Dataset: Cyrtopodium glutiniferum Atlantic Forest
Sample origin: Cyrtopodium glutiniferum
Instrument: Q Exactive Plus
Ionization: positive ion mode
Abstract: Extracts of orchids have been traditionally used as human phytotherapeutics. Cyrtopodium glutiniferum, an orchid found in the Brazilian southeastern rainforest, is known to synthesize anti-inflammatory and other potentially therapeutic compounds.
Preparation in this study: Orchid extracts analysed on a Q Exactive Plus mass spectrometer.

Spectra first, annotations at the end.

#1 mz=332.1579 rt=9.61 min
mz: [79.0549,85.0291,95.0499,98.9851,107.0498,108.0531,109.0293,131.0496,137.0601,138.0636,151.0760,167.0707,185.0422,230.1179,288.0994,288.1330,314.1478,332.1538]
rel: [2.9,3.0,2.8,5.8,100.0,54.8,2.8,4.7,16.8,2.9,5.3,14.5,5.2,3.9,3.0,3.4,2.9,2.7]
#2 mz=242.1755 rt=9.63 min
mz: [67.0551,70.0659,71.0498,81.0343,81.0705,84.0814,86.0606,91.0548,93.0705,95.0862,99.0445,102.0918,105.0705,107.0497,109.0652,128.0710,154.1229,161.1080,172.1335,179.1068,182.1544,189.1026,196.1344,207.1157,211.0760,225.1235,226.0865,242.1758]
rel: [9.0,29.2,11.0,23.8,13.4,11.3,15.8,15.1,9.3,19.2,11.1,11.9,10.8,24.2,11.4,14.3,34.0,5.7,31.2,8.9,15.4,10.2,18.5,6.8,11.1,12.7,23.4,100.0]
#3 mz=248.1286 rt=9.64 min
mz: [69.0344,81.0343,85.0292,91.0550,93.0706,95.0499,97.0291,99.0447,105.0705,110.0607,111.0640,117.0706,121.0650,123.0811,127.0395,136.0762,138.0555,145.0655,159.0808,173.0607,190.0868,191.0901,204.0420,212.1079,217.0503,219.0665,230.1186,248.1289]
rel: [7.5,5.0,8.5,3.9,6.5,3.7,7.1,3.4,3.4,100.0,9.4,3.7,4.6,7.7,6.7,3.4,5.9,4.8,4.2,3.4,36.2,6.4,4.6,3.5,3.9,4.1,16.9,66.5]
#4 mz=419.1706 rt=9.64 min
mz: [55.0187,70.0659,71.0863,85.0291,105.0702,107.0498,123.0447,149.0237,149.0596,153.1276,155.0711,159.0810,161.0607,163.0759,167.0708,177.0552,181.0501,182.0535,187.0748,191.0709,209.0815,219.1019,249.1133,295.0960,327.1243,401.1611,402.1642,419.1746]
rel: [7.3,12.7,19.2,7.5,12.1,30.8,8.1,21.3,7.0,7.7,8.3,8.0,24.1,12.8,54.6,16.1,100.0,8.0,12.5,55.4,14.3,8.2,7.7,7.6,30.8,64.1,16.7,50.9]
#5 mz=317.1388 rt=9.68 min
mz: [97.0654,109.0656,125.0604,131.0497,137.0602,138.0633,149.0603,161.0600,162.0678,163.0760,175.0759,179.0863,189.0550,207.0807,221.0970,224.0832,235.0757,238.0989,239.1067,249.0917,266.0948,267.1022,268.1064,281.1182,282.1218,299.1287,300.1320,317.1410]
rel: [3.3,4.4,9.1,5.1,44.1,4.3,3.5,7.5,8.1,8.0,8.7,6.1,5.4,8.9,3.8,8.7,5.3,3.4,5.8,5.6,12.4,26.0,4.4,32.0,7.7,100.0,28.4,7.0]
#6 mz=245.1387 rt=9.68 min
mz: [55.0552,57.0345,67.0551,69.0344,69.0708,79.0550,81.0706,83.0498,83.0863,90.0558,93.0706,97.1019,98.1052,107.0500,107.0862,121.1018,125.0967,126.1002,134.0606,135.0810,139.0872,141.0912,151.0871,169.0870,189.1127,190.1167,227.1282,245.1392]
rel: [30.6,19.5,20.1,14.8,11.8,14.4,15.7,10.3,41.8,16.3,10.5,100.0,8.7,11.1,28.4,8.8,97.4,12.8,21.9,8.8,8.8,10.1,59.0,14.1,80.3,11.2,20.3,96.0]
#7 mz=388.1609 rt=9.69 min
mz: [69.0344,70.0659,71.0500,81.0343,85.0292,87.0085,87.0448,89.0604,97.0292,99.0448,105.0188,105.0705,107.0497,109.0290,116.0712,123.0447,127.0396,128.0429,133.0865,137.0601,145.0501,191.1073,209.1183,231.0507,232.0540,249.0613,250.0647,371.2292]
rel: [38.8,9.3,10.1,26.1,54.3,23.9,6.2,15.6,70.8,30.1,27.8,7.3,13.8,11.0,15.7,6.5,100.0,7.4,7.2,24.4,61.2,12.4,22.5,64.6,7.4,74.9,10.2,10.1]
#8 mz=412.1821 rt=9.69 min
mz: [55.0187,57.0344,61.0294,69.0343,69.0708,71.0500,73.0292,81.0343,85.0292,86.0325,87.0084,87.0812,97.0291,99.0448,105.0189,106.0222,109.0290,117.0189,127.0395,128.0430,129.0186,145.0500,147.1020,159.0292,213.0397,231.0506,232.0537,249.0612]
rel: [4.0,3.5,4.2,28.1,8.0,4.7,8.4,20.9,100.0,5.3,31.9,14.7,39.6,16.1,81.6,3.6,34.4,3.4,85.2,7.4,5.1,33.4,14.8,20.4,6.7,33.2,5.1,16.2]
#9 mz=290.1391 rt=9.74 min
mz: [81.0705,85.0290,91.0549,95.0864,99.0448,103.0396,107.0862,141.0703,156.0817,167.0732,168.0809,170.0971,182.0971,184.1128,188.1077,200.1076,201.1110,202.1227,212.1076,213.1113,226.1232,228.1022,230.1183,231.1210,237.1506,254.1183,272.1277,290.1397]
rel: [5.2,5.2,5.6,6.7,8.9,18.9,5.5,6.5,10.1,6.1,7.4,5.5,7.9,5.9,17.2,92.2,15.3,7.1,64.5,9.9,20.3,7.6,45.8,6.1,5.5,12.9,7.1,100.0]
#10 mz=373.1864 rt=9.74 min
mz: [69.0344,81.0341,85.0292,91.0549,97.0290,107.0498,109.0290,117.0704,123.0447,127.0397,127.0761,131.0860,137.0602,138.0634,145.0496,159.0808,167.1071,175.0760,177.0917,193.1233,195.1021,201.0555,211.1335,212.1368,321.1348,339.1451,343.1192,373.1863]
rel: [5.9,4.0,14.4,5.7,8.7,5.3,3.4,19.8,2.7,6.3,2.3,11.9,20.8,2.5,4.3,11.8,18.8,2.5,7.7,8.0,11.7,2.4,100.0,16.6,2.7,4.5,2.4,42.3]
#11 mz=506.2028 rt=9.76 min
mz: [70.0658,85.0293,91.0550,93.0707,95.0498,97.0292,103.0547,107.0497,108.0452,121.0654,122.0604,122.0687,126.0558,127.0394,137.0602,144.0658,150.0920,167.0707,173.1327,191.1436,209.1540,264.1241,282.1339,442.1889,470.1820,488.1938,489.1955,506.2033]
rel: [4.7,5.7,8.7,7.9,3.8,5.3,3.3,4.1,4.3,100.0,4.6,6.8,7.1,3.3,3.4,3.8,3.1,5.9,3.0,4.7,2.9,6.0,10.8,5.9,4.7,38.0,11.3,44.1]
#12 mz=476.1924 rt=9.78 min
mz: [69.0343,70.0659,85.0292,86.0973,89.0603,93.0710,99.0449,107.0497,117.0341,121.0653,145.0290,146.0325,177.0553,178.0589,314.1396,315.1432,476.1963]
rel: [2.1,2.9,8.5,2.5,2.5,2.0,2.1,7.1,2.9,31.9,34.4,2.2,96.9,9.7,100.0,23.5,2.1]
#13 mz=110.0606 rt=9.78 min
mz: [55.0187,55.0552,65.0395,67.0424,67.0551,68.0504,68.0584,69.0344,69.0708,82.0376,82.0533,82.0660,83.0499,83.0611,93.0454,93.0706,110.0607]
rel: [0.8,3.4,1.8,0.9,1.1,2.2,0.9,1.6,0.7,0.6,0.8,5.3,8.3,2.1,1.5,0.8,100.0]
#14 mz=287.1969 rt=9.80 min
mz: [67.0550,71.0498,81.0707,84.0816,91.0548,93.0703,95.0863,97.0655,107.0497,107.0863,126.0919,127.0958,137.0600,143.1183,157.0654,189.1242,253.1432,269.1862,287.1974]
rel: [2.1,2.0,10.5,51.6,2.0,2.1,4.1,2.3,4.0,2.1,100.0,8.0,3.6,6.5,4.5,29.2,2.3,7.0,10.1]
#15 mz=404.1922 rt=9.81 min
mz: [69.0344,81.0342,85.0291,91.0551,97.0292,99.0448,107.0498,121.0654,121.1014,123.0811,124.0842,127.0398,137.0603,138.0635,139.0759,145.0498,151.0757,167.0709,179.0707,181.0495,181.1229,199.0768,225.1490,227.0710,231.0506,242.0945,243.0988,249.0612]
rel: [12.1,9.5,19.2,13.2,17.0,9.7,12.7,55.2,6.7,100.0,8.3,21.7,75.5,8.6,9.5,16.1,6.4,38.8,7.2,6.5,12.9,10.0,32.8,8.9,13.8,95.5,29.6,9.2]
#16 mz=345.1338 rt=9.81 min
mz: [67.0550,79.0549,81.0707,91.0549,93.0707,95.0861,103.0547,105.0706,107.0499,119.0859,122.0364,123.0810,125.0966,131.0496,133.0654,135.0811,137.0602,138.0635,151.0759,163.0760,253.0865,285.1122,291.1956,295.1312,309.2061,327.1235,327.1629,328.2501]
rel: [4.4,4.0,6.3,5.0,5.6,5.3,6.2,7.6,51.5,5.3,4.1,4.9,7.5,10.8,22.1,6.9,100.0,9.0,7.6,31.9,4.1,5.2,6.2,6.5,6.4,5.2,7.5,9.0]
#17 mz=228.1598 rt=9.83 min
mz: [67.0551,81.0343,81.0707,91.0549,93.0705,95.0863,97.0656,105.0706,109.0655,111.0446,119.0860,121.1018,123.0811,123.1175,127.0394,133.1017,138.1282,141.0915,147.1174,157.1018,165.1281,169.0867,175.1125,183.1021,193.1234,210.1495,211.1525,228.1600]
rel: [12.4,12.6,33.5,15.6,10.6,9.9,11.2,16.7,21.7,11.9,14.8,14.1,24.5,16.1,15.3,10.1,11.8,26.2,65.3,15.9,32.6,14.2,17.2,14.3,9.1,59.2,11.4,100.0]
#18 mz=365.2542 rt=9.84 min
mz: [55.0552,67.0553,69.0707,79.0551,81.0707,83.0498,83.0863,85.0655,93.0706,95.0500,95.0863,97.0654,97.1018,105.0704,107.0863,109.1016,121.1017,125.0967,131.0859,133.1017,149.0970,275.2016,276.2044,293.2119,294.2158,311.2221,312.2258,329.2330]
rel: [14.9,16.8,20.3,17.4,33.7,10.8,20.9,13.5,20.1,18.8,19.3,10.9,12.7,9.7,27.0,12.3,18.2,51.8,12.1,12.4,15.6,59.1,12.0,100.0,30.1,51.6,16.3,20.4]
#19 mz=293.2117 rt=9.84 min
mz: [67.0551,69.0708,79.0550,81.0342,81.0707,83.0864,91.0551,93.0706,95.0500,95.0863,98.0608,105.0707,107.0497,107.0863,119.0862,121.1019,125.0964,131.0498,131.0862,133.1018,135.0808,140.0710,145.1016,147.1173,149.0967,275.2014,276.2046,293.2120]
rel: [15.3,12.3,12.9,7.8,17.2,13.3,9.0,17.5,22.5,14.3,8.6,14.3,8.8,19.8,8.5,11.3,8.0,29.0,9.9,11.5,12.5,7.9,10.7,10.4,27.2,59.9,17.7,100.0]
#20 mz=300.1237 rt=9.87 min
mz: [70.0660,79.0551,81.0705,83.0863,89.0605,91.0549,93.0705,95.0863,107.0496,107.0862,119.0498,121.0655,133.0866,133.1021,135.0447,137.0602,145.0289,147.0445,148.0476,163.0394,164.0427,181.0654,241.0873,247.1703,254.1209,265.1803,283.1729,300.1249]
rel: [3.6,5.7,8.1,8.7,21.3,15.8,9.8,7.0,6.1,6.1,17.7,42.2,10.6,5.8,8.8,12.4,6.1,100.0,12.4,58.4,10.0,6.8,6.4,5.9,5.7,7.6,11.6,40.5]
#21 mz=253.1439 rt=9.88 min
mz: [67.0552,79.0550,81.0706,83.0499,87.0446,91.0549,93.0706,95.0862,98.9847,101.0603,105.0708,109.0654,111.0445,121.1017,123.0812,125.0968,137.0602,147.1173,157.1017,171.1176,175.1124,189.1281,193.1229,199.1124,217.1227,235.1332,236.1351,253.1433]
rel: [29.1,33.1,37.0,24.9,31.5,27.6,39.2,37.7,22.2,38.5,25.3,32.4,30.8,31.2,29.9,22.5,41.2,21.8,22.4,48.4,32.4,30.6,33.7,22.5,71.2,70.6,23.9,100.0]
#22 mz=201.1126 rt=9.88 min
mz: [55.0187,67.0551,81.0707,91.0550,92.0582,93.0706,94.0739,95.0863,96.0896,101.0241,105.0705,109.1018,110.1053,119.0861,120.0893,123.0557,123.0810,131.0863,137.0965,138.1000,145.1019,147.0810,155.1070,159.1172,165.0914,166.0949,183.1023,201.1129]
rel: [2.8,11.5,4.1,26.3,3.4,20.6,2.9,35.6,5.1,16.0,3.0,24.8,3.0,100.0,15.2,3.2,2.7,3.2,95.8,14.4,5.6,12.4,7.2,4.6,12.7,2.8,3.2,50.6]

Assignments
1 (332.1579): Unassigned.
2 (242.1755): The ion is C13H24NO3+.
Peak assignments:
67.0551 = C5H7+
70.0659 = C4H8N+
71.0498 = C4H7O+
81.0343 = C5H5O+
81.0705 = C6H9+
84.0814 = C5H10N+
86.0606 = C4H8NO+
91.0548 = C7H7+
93.0705 = C7H9+
95.0862 = C7H11+
99.0445 = C5H7O2+
102.0918 = C5H12NO+
105.0705 = C8H9+
107.0497 = C7H7O+
109.0652 = C7H9O+
128.0710 = C6H10NO2+
154.1229 = C9H16NO+ (loss of C4H8O2)
172.1335 = C9H18NO2+ (loss of C4H6O)
179.1068 = C11H15O2+ (loss of C2H9NO)
182.1544 = C11H20NO+ (loss of C2H4O2)
196.1344 = C11H18NO2+ (loss of C2H6O)
242.1758 = C13H24NO3+ precursor
3 (248.1286): The ion is C14H18NO3+.
Peak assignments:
69.0344 = C4H5O+
81.0343 = C5H5O+
85.0292 = C4H5O2+
93.0706 = C7H9+
97.0291 = C5H5O2+
110.0607 = C6H8NO+
121.0650 = C8H9O+
123.0811 = C8H11O+
127.0395 = C6H7O3+
138.0555 = C7H8NO2+
145.0655 = C10H9O+
159.0808 = C11H11O+ (loss of C3H7NO2)
190.0868 = C11H12NO2+ (loss of C3H6O)
230.1186 = C14H16NO2+ (loss of H2O)
248.1289 = C14H18NO3+ precursor
4 (419.1706): Best formula C22H26O8 as [M+H]+; not identified further.
Peak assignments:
55.0187 = C3H3O+
71.0863 = C5H11+
85.0291 = C4H5O2+
105.0702 = C8H9+
107.0498 = C7H7O+
123.0447 = C7H7O2+
149.0237 = C8H5O3+
149.0596 = C9H9O2+
153.1276 = C10H17O+
155.0711 = C8H11O3+
159.0810 = C11H11O+
161.0607 = C10H9O2+
163.0759 = C10H11O2+
167.0708 = C9H11O3+
177.0552 = C10H9O3+
181.0501 = C9H9O4+
191.0709 = C11H11O3+
209.0815 = C11H13O4+
219.1019 = C13H15O3+
249.1133 = C14H17O4+
327.1243 = C19H19O5+ (loss of C3H8O3)
401.1611 = C22H25O7+ (loss of H2O)
419.1746 = C22H27O8+ precursor
5 (317.1388): C18H21O5+; most likely C18H20O5 as [M+H]+. No structure assigned.
Peak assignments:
109.0656 = C7H9O+
125.0604 = C7H9O2+
131.0497 = C9H7O+
137.0602 = C8H9O2+
161.0600 = C10H9O2+
163.0760 = C10H11O2+
175.0759 = C11H11O2+
179.0863 = C14H11+
189.0550 = C11H9O3+
207.0807 = C15H11O+
235.0757 = C16H11O2+ (loss of C2H10O3)
249.0917 = C17H13O2+ (loss of CH8O3)
266.0948 = C17H14O3+•
267.1022 = C17H15O3+ (loss of CH6O2)
281.1182 = C18H17O3+ (loss of 2 H2O)
299.1287 = C18H19O4+ (loss of H2O)
317.1410 = C18H21O5+ precursor
6 (245.1387): The ion is C12H21O5+.
Peak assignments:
55.0552 = C4H7+
57.0345 = C3H5O+
67.0551 = C5H7+
69.0344 = C4H5O+
69.0708 = C5H9+
79.0550 = C6H7+
81.0706 = C6H9+
83.0498 = C5H7O+
83.0863 = C6H11+
93.0706 = C7H9+
97.1019 = C7H13+
107.0500 = C7H7O+
107.0862 = C8H11+
121.1018 = C9H13+
125.0967 = C8H13O+
135.0810 = C9H11O+
141.0912 = C8H13O2+
169.0870 = C9H13O3+ (loss of C3H8O2)
189.1127 = C9H17O4+ (loss of C3H4O)
227.1282 = C12H19O4+ (loss of H2O)
245.1392 = C12H21O5+ precursor
7 (388.1609): C17H26NO9+; most likely C17H22O9 as [M+NH4]+. No structure assigned. Class: Organooxygen compounds.
Candidates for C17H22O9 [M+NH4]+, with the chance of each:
O=C(O)CC(=O)OCC1OC(OCCc2ccccc2)C(O)C(O)C1O (in silico) (0.19)
not listed (0.81)
Peak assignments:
69.0344 = C4H5O+
71.0500 = C4H7O+
81.0343 = C5H5O+
85.0292 = C4H5O2+
87.0085 = C3H3O3+
87.0448 = C4H7O2+
89.0604 = C4H9O2+
97.0292 = C5H5O2+
99.0448 = C5H7O2+
105.0188 = C3H5O4+
105.0705 = C8H9+
107.0497 = C7H7O+
109.0290 = C6H5O2+
123.0447 = C7H7O2+
127.0396 = C6H7O3+
133.0865 = C6H13O3+
137.0601 = C8H9O2+
145.0501 = C6H9O4+
191.1073 = C12H15O2+
209.1183 = C12H17O3+
231.0507 = C9H11O7+
249.0613 = C9H13O8+
8 (412.1821): C16H30NO11+; most likely C16H26O11 as [M+NH4]+. No structure assigned.
Peak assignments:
55.0187 = C3H3O+
61.0294 = C2H5O2+
69.0343 = C4H5O+
69.0708 = C5H9+
71.0500 = C4H7O+
73.0292 = C3H5O2+
81.0343 = C5H5O+
85.0292 = C4H5O2+
87.0084 = C3H3O3+
87.0812 = C5H11O+
97.0291 = C5H5O2+
99.0448 = C5H7O2+
105.0189 = C3H5O4+
109.0290 = C6H5O2+
127.0395 = C6H7O3+
129.0186 = C5H5O4+
145.0500 = C6H9O4+
147.1020 = C7H15O3+
159.0292 = C6H7O5+
213.0397 = C9H9O6+
249.0612 = C9H13O8+
9 (290.1391): The ion is C16H20NO4+.
Peak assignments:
81.0705 = C6H9+
85.0290 = C4H5O2+
91.0549 = C7H7+
95.0864 = C7H11+
99.0448 = C5H7O2+
103.0396 = C4H7O3+
107.0862 = C8H11+
141.0703 = C11H9+
156.0817 = C11H10N+
168.0809 = C12H10N+
170.0971 = C12H12N+
182.0971 = C13H12N+
184.1128 = C13H14N+
188.1077 = C12H14NO+
200.1076 = C13H14NO+ (loss of C3H6O3)
202.1227 = C13H16NO+ (loss of C3H4O3)
212.1076 = C14H14NO+ (loss of C2H6O3)
226.1232 = C15H16NO+ (loss of CH2O2 + H2O)
228.1022 = C14H14NO2+ (loss of C2H6O2)
230.1183 = C14H16NO2+ (loss of C2H4O2)
254.1183 = C16H16NO2+ (loss of 2 H2O)
290.1397 = C16H20NO4+ precursor
10 (373.1864): C18H29O8+; most likely C18H28O8 as [M+H]+. No structure assigned.
Peak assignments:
69.0344 = C4H5O+
85.0292 = C4H5O2+
91.0549 = C7H7+
97.0290 = C5H5O2+
107.0498 = C7H7O+
117.0704 = C9H9+
127.0397 = C6H7O3+
131.0860 = C10H11+
137.0602 = C8H9O2+
145.0496 = C6H9O4+
159.0808 = C11H11O+
167.1071 = C10H15O2+
177.0917 = C11H13O2+
193.1233 = C12H17O2+
195.1021 = C11H15O3+
211.1335 = C12H19O3+
339.1451 = C17H23O7+ (loss of CH6O)
373.1863 = C18H29O8+ precursor
11 (506.2028): The ion is C25H32NO10+.
Peak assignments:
70.0658 = C4H8N+
85.0293 = C4H5O2+
91.0550 = C7H7+
93.0707 = C7H9+
97.0292 = C5H5O2+
107.0497 = C7H7O+
108.0452 = C6H6NO+
121.0654 = C8H9O+
122.0604 = C7H8NO+
126.0558 = C6H8NO2+
167.0707 = C9H11O3+
191.1436 = C13H19O+
264.1241 = C14H18NO4+
442.1889 = C24H28NO7+ (loss of CH2O2 + H2O)
488.1938 = C25H30NO9+ (loss of H2O)
506.2033 = C25H32NO10+ precursor
12 (476.1924): C24H30NO9+; most likely C24H29NO9 as [M+H]+. No structure assigned. Class: Organooxygen compounds.
Candidates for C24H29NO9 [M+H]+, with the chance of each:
COc1cc(C=CC(=O)NCCc2ccc(O)cc2)ccc1OC1OC(CO)C(O)C(O)C1O (0.47)
N-feruloyl tyramine-4-O-glucoside, COc1cc(C=CC(=O)NCCc2ccc(OC3OC(CO)C(O)C(O)C3O)cc2)ccc1O (0.30)
not listed (0.23)
Peak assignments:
85.0292 = C4H5O2+
107.0497 = C7H7O+
121.0653 = C8H9O+
145.0290 = C9H5O2+
177.0553 = C10H9O3+
314.1396 = C18H20NO4+
476.1963 = C24H30NO9+ precursor
13 (110.0606): The ion is C6H8NO+.
Peak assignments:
55.0187 = C3H3O+ (loss of C3H5N)
55.0552 = C4H7+ (loss of C2HNO)
65.0395 = C5H5+ (loss of CH3NO)
67.0551 = C5H7+ (loss of HNCO)
68.0504 = C4H6N+ (loss of C2H2O)
69.0344 = C4H5O+ (loss of C2H3N)
82.0660 = C5H8N+ (loss of CO)
83.0499 = C5H7O+ (loss of HCN)
110.0607 = C6H8NO+ precursor
14 (287.1969): The ion is C14H27N2O4+. Class: Carboxylic acids and derivatives.
Peak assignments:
81.0707 = C6H9+
84.0816 = C5H10N+
95.0863 = C7H11+
126.0919 = C7H12NO+
143.1183 = C7H15N2O+
157.0654 = C11H9O+
189.1242 = C8H17N2O3+ (loss of C6H10O)
287.1974 = C14H27N2O4+ precursor
15 (404.1922): C18H30NO9+; most likely C18H26O9 as [M+NH4]+. No structure assigned.
Peak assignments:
69.0344 = C4H5O+
81.0342 = C5H5O+
85.0291 = C4H5O2+
91.0551 = C7H7+
97.0292 = C5H5O2+
99.0448 = C5H7O2+
107.0498 = C7H7O+
121.0654 = C8H9O+
121.1014 = C9H13+
123.0811 = C8H11O+
127.0398 = C6H7O3+
137.0603 = C8H9O2+
139.0759 = C8H11O2+
145.0498 = C6H9O4+
151.0757 = C9H11O2+
167.0709 = C9H11O3+
179.0707 = C10H11O3+
181.0495 = C9H9O4+
181.1229 = C11H17O2+
199.0768 = C13H11O2+
225.1490 = C13H21O3+
231.0506 = C9H11O7+
242.0945 = C15H14O3+•
249.0612 = C9H13O8+
16 (345.1338): C19H21O6+; most likely C19H20O6 as [M+H]+. No structure assigned.
Peak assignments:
67.0550 = C5H7+
81.0707 = C6H9+
91.0549 = C7H7+
93.0707 = C7H9+
95.0861 = C7H11+
103.0547 = C8H7+
105.0706 = C8H9+
107.0499 = C7H7O+
119.0859 = C9H11+
123.0810 = C8H11O+
125.0966 = C8H13O+
131.0496 = C9H7O+
133.0654 = C9H9O+
135.0811 = C9H11O+
137.0602 = C8H9O2+
151.0759 = C9H11O2+
163.0760 = C10H11O2+
253.0865 = C16H13O3+ (loss of C3H8O3)
327.1235 = C19H19O5+ (loss of H2O)
17 (228.1598): The ion is C12H22NO3+.
Peak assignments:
67.0551 = C5H7+
81.0343 = C5H5O+
81.0707 = C6H9+
91.0549 = C7H7+
93.0705 = C7H9+
95.0863 = C7H11+
97.0656 = C6H9O+
105.0706 = C8H9+
109.0655 = C7H9O+
111.0446 = C6H7O2+
119.0860 = C9H11+
121.1018 = C9H13+
123.0811 = C8H11O+
123.1175 = C9H15+
127.0394 = C6H7O3+
133.1017 = C10H13+ (loss of C2H9NO3)
141.0915 = C8H13O2+ (loss of C4H9NO)
147.1174 = C11H15+ (loss of CH7NO3)
157.1018 = C12H13+ (loss of H9NO3)
165.1281 = C11H17O+ (loss of CH5NO2)
169.0867 = C9H13O3+ (loss of C3H9N)
175.1125 = C12H15O+ (loss of 2 H2O + NH3)
183.1021 = C10H15O3+ (loss of C2H7N)
193.1234 = C12H17O2+ (loss of H2O + NH3)
210.1495 = C12H20NO2+ (loss of H2O)
228.1600 = C12H22NO3+ precursor
18 (365.2542): The ion is C18H37O7+. Class: Fatty Acyls.
Peak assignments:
55.0552 = C4H7+
67.0553 = C5H7+
69.0707 = C5H9+
79.0551 = C6H7+
81.0707 = C6H9+
83.0498 = C5H7O+
83.0863 = C6H11+
85.0655 = C5H9O+
93.0706 = C7H9+
95.0500 = C6H7O+
95.0863 = C7H11+
97.0654 = C6H9O+
97.1018 = C7H13+
105.0704 = C8H9+
107.0863 = C8H11+
109.1016 = C8H13+
121.1017 = C9H13+
125.0967 = C8H13O+
131.0859 = C10H11+
133.1017 = C10H13+
149.0970 = C10H13O+
275.2016 = C18H27O2+ (loss of H10O5)
293.2119 = C18H29O3+ (loss of H8O4)
19 (293.2117): The ion is C18H29O3+. Possibly an in-source product of 18.
Peak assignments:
67.0551 = C5H7+
69.0708 = C5H9+
79.0550 = C6H7+
81.0342 = C5H5O+
81.0707 = C6H9+
83.0864 = C6H11+
91.0551 = C7H7+
93.0706 = C7H9+
95.0500 = C6H7O+
95.0863 = C7H11+
105.0707 = C8H9+
107.0497 = C7H7O+
107.0863 = C8H11+
119.0862 = C9H11+
121.1019 = C9H13+
125.0964 = C8H13O+
131.0498 = C9H7O+
131.0862 = C10H11+
133.1018 = C10H13+
135.0808 = C9H11O+
145.1016 = C11H13+
147.1173 = C11H15+
149.0967 = C10H13O+
275.2014 = C18H27O2+ (loss of H2O)
293.2120 = C18H29O3+ precursor
20 (300.1237): The ion is C17H18NO4+.
Peak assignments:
79.0551 = C6H7+
81.0705 = C6H9+
83.0863 = C6H11+
91.0549 = C7H7+
93.0705 = C7H9+
95.0863 = C7H11+
107.0496 = C7H7O+
107.0862 = C8H11+
119.0498 = C8H7O+
121.0655 = C8H9O+
133.1021 = C10H13+
135.0447 = C8H7O2+
137.0602 = C8H9O2+
145.0289 = C9H5O2+
147.0445 = C9H7O2+
163.0394 = C9H7O3+
181.0654 = C13H9O+
241.0873 = C15H13O3+ (loss of C2H5NO)
300.1249 = C17H18NO4+ precursor
21 (253.1439): The ion is C14H21O4+.
Peak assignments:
67.0552 = C5H7+
79.0550 = C6H7+
81.0706 = C6H9+
83.0499 = C5H7O+
87.0446 = C4H7O2+
91.0549 = C7H7+
93.0706 = C7H9+
95.0862 = C7H11+
101.0603 = C5H9O2+
105.0708 = C8H9+
109.0654 = C7H9O+
111.0445 = C6H7O2+
121.1017 = C9H13+
123.0812 = C8H11O+
125.0968 = C8H13O+
137.0602 = C8H9O2+
147.1173 = C11H15+
157.1017 = C12H13+ (loss of C2H8O4)
171.1176 = C13H15+ (loss of CH6O4)
175.1124 = C12H15O+ (loss of C2H6O3)
189.1281 = C13H17O+ (loss of CH2O2 + H2O)
193.1229 = C12H17O2+ (loss of C2H4O2)
199.1124 = C14H15O+ (loss of 3 H2O)
217.1227 = C14H17O2+ (loss of 2 H2O)
235.1332 = C14H19O3+ (loss of H2O)
253.1433 = C14H21O4+ precursor
22 (201.1126): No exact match. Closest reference: Azelaic acid, O=C(O)CCCCCCCC(=O)O ([M+H]+ 189.1121), shifted by +12.0000 (+C). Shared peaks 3, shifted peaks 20. Likely C10H16O4, observed as [M+H]+. Treat the relationship as a lead only.
Peak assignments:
55.0187 = C3H3O+
67.0551 = C5H7+
81.0707 = C6H9+
91.0550 = C7H7+
93.0706 = C7H9+
95.0863 = C7H11+
105.0705 = C8H9+ (loss of C2H8O4)
109.1018 = C8H13+ (loss of C2H4O4)
119.0861 = C9H11+ (loss of CH6O4)
123.0810 = C8H11O+ (loss of C2H6O3)
137.0965 = C9H13O+ (loss of CH2O2 + H2O)
147.0810 = C10H11O+ (loss of 3 H2O)
155.1070 = C9H15O2+ (loss of CH2O2)
165.0914 = C10H13O2+ (loss of 2 H2O)
183.1023 = C10H15O3+ (loss of H2O)
201.1129 = C10H17O4+ precursor
